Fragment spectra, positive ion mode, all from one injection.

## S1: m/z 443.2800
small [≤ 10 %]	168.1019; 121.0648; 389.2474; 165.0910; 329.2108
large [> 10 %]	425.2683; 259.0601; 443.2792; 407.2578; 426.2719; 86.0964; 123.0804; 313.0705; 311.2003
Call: Level 4: C27H39O5+. RT = 249 s.
Annotated peaks: 121.0648 C8H9O+; 123.0804 C8H11O+; 165.0910 C10H13O2+; 259.0601 C14H11O5+; 311.2003 C21H27O2+; 329.2108 C21H29O3+; 389.2474 C27H33O2+; 407.2578 C27H35O3+; 425.2683 C27H37O4+; 443.2792 C27H39O5+ (precursor)

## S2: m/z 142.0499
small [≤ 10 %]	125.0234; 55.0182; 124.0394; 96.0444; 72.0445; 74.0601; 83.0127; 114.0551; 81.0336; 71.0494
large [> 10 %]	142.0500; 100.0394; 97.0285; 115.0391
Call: Ion C6H8NO3+, likely [M+H]+ of C6H7NO3; structure open. RT = 251 s.
Candidates for C6H7NO3 [M+H]+, with the chance of each: azepane-2,4,5-trione, O=C1CC(=O)C(=O)CCN1, p=0.06; 4-acetyl-3-hydroxy-1,2-dihydropyrrol-5-one, CC(=O)C1=C(O)CNC1=O, p=0.04; 4-hydroxy-6-oxo-2,3-dihydro-1H-pyridine-5-carbaldehyde, O=CC1=C(O)CCNC1=O, p=0.03; 3-acetyl-4-hydroxy-1,2-dihydropyrrol-5-one, CC(=O)C1=C(O)C(=O)NC1, p=0.03; none of these, p=0.84
Annotated peaks: 55.0182 C3H3O+; 71.0494 C4H7O+; 72.0445 C3H6NO+; 81.0336 C5H5O+; 83.0127 C4H3O2+; 96.0444 C5H6NO+; 97.0285 C5H5O2+; 100.0394 C4H6NO2+; 114.0551 C5H8NO2+; 115.0391 C5H7O3+; 124.0394 C6H6NO2+; 125.0234 C6H5O3+; 142.0500 C6H8NO3+ (precursor)

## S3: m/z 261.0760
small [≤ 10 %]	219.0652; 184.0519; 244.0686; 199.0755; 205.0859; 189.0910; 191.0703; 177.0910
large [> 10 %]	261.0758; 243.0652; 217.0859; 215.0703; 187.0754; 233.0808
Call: Ion C14H13O5+, likely [M+H]+ of C14H12O5; structure open. RT = 252 s.
Candidates, with the chance of each: 1-deoxyrubralactone, COc1cc(O)c2c(=O)oc3c(c2c1)C(C)CC3=O as [M+H]+, p=0.09; Alternarienonic acid, COc1cc(O)c(C(=O)O)c(C2=C(C)CC(O)C2=O)c1 as [M+H-H2O]+, p=0.07; none of these, p=0.84
Annotated peaks: 177.0910 C11H13O2+; 187.0754 C12H11O2+; 189.0910 C12H13O2+; 191.0703 C11H11O3+; 199.0755 C13H11O2+; 205.0859 C12H13O3+; 215.0703 C13H11O3+; 217.0859 C13H13O3+; 219.0652 C12H11O4+; 233.0808 C13H13O4+; 243.0652 C14H11O4+; 261.0758 C14H13O5+ (precursor)

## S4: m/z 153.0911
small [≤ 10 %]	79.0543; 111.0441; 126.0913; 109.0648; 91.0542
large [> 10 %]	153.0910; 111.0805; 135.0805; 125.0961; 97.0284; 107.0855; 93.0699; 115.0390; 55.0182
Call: Composition C9H13O2+; not identified further. RT = 253 s.
Annotated peaks: 55.0182 C3H3O+; 79.0543 C6H7+; 91.0542 C7H7+; 93.0699 C7H9+; 97.0284 C5H5O2+; 107.0855 C8H11+; 109.0648 C7H9O+; 111.0441 C6H7O2+; 111.0805 C7H11O+; 125.0961 C8H13O+; 135.0805 C9H11O+; 153.0910 C9H13O2+ (precursor)

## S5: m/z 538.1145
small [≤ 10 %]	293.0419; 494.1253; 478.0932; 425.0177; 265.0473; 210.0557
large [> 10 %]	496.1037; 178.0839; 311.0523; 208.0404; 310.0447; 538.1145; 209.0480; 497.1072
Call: Unknown. RT = 253 s

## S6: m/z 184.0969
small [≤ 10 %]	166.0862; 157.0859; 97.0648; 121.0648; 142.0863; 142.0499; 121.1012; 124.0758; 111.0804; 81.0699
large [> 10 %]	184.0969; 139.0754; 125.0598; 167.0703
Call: Ion C9H14NO3+, likely [M+H]+ of C9H13NO3; structure open. RT = 254 s.
Candidates for C9H13NO3 [M+H]+, with the chance of each: 3-Aipta, CC(=O)C1=C(O)C(C(C)C)NC1=O, p=0.15; none of these, p=0.85
Annotated peaks: 81.0699 C6H9+; 97.0648 C6H9O+; 111.0804 C7H11O+; 121.0648 C8H9O+; 124.0758 C7H10NO+; 125.0598 C7H9O2+; 139.0754 C8H11O2+; 142.0499 C6H8NO3+; 142.0863 C7H12NO2+; 157.0859 C8H13O3+; 166.0862 C9H12NO2+; 167.0703 C9H11O3+; 184.0969 C9H14NO3+ (precursor)

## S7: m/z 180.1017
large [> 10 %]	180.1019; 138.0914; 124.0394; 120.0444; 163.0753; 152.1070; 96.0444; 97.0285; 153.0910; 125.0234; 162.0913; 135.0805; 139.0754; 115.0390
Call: Best ion formula, uncertain: C10H14NO2+. RT = 254 s.
Annotated peaks: 96.0444 C5H6NO+; 97.0285 C5H5O2+; 120.0444 C7H6NO+; 124.0394 C6H6NO2+; 135.0805 C9H11O+; 138.0914 C8H12NO+; 139.0754 C8H11O2+; 152.1070 C9H14NO+; 153.0910 C9H13O2+; 162.0913 C10H12NO+; 163.0753 C10H11O2+; 180.1019 C10H14NO2+ (precursor)

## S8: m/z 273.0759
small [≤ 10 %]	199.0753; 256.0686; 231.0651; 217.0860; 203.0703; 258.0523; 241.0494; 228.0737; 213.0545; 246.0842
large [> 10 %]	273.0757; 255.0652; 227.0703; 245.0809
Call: Composition C15H13O5+; not identified further. RT = 256 s.
Annotated peaks: 199.0753 C13H11O2+; 217.0860 C13H13O3+; 227.0703 C14H11O3+; 231.0651 C13H11O4+; 245.0809 C14H13O4+; 255.0652 C15H11O4+; 273.0757 C15H13O5+ (precursor)

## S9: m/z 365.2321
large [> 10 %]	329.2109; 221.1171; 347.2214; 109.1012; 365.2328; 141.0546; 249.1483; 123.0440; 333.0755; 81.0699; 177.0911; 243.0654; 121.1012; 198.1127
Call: Composition C21H33O5+; not identified further. RT = 256 s.
Annotated peaks: 81.0699 C6H9+; 109.1012 C8H13+; 121.1012 C9H13+; 123.0440 C7H7O2+; 141.0546 C7H9O3+; 177.0911 C11H13O2+; 221.1171 C13H17O3+; 249.1483 C15H21O3+; 329.2109 C21H29O3+; 347.2214 C21H31O4+; 365.2328 C21H33O5+ (precursor)

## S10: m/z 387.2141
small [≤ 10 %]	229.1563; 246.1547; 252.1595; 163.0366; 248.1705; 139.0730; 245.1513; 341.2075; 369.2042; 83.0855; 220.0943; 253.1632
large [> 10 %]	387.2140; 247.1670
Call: Ion C21H32NaO5+, likely [M+Na]+ of C21H32O5; structure open. RT = 256 s.
Candidates for C21H32O5 [M+Na]+, with the chance of each: Talarolutin B, CC1CC(=O)C2=C(O1)OC1(C)CCC3C(C)(C)C(O)CC(O)C3(C)C1C2, p=0.20; Tricycloalternarene 6a, CC(CCC(O)C(C)(C)O)C1=CCC2(C)OC3=C(CC12)C(=O)CCC3O, p=0.11; Tricycloalternarene E, CC(CO)CCCC(C)C1=CCC2(C)OC3=C(CC12O)C(=O)C(O)CC3, p=0.11; Tricycloalternarene 6b, CC(CCC(O)C(C)(C)O)C1=CCC2(C)OC3=C(CC12)C(=O)C(O)CC3, p=0.08; none of these, p=0.50
Annotated peaks: 139.0730 C6H12NaO2+; 163.0366 C7H8NaO3+; 229.1563 C14H22NaO+; 245.1513 C14H22NaO2+; 247.1670 C14H24NaO2+; 387.2140 C21H32NaO5+ (precursor)

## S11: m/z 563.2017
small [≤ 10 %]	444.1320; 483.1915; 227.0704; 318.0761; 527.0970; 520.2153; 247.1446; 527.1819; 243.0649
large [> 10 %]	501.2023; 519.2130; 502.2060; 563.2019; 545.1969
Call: Unassigned. RT = 258 s

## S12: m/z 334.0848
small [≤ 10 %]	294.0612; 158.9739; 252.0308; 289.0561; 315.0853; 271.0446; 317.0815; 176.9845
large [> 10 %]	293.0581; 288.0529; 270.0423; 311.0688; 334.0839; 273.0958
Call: Unassigned. RT = 259 s

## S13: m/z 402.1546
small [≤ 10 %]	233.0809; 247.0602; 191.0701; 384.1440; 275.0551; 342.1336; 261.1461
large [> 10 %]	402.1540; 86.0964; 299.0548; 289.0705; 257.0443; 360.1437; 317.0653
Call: Best ion formula, uncertain: C21H24NO7+. RT = 260 s.
Annotated peaks: 86.0964 C5H12N+; 191.0701 C11H11O3+; 233.0809 C13H13O4+; 247.0602 C13H11O5+; 257.0443 C14H9O5+; 275.0551 C14H11O6+; 289.0705 C15H13O6+; 299.0548 C16H11O6+; 317.0653 C16H13O7+; 342.1336 C19H20NO5+; 360.1437 C19H22NO6+; 384.1440 C21H22NO6+; 402.1540 C21H24NO7+ (precursor)

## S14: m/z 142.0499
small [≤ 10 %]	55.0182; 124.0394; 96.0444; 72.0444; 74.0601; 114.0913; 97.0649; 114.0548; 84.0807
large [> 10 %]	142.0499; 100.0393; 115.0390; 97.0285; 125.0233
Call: Ion C6H8NO3+, likely [M+H]+ of C6H7NO3; structure open. RT = 262 s.
Candidates for C6H7NO3 [M+H]+, with the chance of each: azepane-2,4,5-trione, O=C1CC(=O)C(=O)CCN1, p=0.06; 4-acetyl-3-hydroxy-1,2-dihydropyrrol-5-one, CC(=O)C1=C(O)CNC1=O, p=0.04; 4-hydroxy-6-oxo-2,3-dihydro-1H-pyridine-5-carbaldehyde, O=CC1=C(O)CCNC1=O, p=0.03; 3-acetyl-4-hydroxy-1,2-dihydropyrrol-5-one, CC(=O)C1=C(O)C(=O)NC1, p=0.03; none of these, p=0.84
Annotated peaks: 55.0182 C3H3O+; 72.0444 C3H6NO+; 96.0444 C5H6NO+; 97.0285 C5H5O2+; 100.0393 C4H6NO2+; 114.0548 C5H8NO2+; 115.0390 C5H7O3+; 124.0394 C6H6NO2+; 125.0233 C6H5O3+; 142.0499 C6H8NO3+ (precursor)

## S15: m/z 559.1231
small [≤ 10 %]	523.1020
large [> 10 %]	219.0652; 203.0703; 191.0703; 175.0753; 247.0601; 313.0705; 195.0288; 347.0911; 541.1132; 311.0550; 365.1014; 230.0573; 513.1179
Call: Composition C30H23O11+; not identified further. RT = 262 s.
Annotated peaks: 175.0753 C11H11O2+; 191.0703 C11H11O3+; 195.0288 C9H7O5+; 203.0703 C12H11O3+; 219.0652 C12H11O4+; 230.0573 C13H10O4+•; 247.0601 C13H11O5+; 311.0550 C17H11O6+; 313.0705 C17H13O6+; 347.0911 C21H15O5+; 365.1014 C21H17O6+; 513.1179 C29H21O9+; 523.1020 C30H19O9+; 541.1132 C30H21O10+

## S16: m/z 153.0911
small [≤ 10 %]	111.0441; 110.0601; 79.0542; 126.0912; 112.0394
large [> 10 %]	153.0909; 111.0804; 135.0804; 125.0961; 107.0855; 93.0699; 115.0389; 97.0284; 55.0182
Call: Composition C9H13O2+; not identified further. RT = 263 s.
Annotated peaks: 55.0182 C3H3O+; 79.0542 C6H7+; 93.0699 C7H9+; 97.0284 C5H5O2+; 107.0855 C8H11+; 111.0441 C6H7O2+; 111.0804 C7H11O+; 125.0961 C8H13O+; 135.0804 C9H11O+; 153.0909 C9H13O2+ (precursor)

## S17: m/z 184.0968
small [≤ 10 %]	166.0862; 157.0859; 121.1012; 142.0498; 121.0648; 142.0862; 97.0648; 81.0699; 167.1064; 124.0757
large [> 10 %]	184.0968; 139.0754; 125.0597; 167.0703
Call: Ion C9H14NO3+, likely [M+H]+ of C9H13NO3; structure open. RT = 264 s.
Candidates for C9H13NO3 [M+H]+, with the chance of each: 3-Aipta, CC(=O)C1=C(O)C(C(C)C)NC1=O, p=0.15; none of these, p=0.85
Annotated peaks: 81.0699 C6H9+; 97.0648 C6H9O+; 121.0648 C8H9O+; 124.0757 C7H10NO+; 125.0597 C7H9O2+; 139.0754 C8H11O2+; 142.0498 C6H8NO3+; 142.0862 C7H12NO2+; 157.0859 C8H13O3+; 166.0862 C9H12NO2+; 167.0703 C9H11O3+; 184.0968 C9H14NO3+ (precursor)

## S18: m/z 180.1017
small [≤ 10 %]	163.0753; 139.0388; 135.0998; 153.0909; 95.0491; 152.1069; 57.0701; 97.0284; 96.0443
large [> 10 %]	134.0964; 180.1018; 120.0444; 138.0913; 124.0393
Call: Composition C10H14NO2+; not identified further. May be an in-source fragment. RT = 265 s.
Annotated peaks: 57.0701 C4H9+; 95.0491 C6H7O+; 96.0443 C5H6NO+; 97.0284 C5H5O2+; 120.0444 C7H6NO+; 124.0393 C6H6NO2+; 134.0964 C9H12N+; 138.0913 C8H12NO+; 152.1069 C9H14NO+; 153.0909 C9H13O2+; 163.0753 C10H11O2+; 180.1018 C10H14NO2+ (precursor)

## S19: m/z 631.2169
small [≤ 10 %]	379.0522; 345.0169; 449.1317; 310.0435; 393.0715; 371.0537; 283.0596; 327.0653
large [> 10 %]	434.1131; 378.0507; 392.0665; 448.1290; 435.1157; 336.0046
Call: No annotation. RT = 267 s

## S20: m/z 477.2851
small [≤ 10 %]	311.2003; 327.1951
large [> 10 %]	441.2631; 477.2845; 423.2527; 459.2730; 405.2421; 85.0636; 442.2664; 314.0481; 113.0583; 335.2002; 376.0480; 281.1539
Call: Composition C27H41O7+; not identified further. RT = 268 s.
Annotated peaks: 311.2003 C21H27O2+; 327.1951 C21H27O3+; 405.2421 C27H33O3+; 423.2527 C27H35O4+; 441.2631 C27H37O5+; 459.2730 C27H39O6+; 477.2845 C27H41O7+ (precursor)

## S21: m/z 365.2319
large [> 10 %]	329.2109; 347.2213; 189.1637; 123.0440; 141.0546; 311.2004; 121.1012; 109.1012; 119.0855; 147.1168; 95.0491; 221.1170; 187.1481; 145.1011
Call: Composition C21H33O5+; not identified further. RT = 268 s.
Annotated peaks: 95.0491 C6H7O+; 109.1012 C8H13+; 119.0855 C9H11+; 121.1012 C9H13+; 123.0440 C7H7O2+; 141.0546 C7H9O3+; 145.1011 C11H13+; 147.1168 C11H15+; 187.1481 C14H19+; 189.1637 C14H21+; 221.1170 C13H17O3+; 311.2004 C21H27O2+; 329.2109 C21H29O3+; 347.2213 C21H31O4+

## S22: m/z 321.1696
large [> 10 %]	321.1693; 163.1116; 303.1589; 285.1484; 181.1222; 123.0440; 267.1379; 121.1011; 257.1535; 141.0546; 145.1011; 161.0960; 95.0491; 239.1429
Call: Ion C18H25O5+, likely [M+H]+ of C18H24O5; structure open. RT = 268 s.
Candidates for C18H24O5 [M+H]+, with the chance of each: CC12CCC3C(CCC4(O)C(O)C(=O)C=CC34O)C1CCC2=O, p=0.04; Tricycloalternarene L, CC(CCC(=O)O)C1=CCC2(C)OC3=C(CC12)C(=O)CCC3O, p=0.03; Tricycloalternarene a, CC(CCC(=O)O)C1=CCC2(C)OC3=C(CC12)C(=O)C(O)CC3, p=0.03; none of these, p=0.90
Annotated peaks: 95.0491 C6H7O+; 121.1011 C9H13+; 123.0440 C7H7O2+; 141.0546 C7H9O3+; 145.1011 C11H13+; 161.0960 C11H13O+; 163.1116 C11H15O+; 181.1222 C11H17O2+; 239.1429 C17H19O+; 257.1535 C17H21O2+; 267.1379 C18H19O2+; 285.1484 C18H21O3+; 303.1589 C18H23O4+; 321.1693 C18H25O5+ (precursor)

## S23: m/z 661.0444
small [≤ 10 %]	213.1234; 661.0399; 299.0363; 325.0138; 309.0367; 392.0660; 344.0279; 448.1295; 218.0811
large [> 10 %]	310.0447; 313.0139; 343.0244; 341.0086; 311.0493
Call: Unassigned. RT = 269 s

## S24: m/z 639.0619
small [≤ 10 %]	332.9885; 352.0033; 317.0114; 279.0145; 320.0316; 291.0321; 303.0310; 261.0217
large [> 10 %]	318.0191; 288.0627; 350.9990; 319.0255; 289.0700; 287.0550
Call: No annotation. RT = 269 s

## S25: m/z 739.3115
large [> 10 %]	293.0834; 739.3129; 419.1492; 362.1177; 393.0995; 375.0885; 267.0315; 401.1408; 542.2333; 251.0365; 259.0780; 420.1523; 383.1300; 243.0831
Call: Unassigned. RT = 271 s

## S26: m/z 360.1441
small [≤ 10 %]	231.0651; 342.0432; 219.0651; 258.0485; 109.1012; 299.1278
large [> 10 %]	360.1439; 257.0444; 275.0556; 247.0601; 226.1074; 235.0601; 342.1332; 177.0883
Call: Ion C19H22NO6+, likely [M+H]+ of C19H21NO6; structure open. RT = 272 s.
Annotated peaks: 109.1012 C8H13+; 219.0651 C12H11O4+; 226.1074 C11H16NO4+; 231.0651 C13H11O4+; 235.0601 C12H11O5+; 247.0601 C13H11O5+; 257.0444 C14H9O5+; 275.0556 C14H11O6+; 299.1278 C18H19O4+; 342.1332 C19H20NO5+; 360.1439 C19H22NO6+ (precursor)

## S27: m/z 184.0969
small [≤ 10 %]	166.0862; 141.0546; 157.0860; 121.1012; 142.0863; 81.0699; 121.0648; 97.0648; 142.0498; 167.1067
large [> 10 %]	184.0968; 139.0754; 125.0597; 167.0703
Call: Ion C9H14NO3+, likely [M+H]+ of C9H13NO3; structure open. RT = 274 s.
Candidates for C9H13NO3 [M+H]+, with the chance of each: 3-Aipta, CC(=O)C1=C(O)C(C(C)C)NC1=O, p=0.15; none of these, p=0.85
Annotated peaks: 81.0699 C6H9+; 97.0648 C6H9O+; 121.0648 C8H9O+; 125.0597 C7H9O2+; 139.0754 C8H11O2+; 141.0546 C7H9O3+; 142.0498 C6H8NO3+; 142.0863 C7H12NO2+; 157.0860 C8H13O3+; 166.0862 C9H12NO2+; 167.0703 C9H11O3+; 184.0968 C9H14NO3+ (precursor)

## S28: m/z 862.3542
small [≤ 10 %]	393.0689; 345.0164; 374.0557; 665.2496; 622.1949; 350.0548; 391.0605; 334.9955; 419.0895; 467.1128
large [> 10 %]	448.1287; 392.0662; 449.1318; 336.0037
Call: No confident match or formula. RT = 275 s

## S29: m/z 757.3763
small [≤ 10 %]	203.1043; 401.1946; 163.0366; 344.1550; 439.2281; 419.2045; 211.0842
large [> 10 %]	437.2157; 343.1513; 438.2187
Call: No annotation. RT = 275 s

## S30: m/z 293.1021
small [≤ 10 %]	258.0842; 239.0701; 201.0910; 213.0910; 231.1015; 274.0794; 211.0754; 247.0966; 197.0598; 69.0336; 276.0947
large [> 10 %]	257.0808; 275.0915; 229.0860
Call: [M+H]+ of Altenuene (C15H16O6); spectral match. COc1cc(O)c2c(c1)C1=CC(O)C(O)CC1(C)OC2=O. RT = 275 s.
Annotated peaks: 197.0598 C13H9O2+; 201.0910 C13H13O2+; 211.0754 C14H11O2+; 213.0910 C14H13O2+; 229.0860 C14H13O3+; 231.1015 C14H15O3+; 239.0701 C15H11O3+; 247.0966 C14H15O4+; 257.0808 C15H13O4+; 275.0915 C15H15O5+

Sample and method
Source: Alternaria
Instrument: Q Exactive
Study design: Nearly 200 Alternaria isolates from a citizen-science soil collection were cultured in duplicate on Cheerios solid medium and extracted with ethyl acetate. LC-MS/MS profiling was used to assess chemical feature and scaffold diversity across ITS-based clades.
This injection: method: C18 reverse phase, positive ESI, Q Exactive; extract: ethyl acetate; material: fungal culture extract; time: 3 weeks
Study: Chemical and Genetic Fungal Diversity
Keywords: LCMS, ALTERNARIA
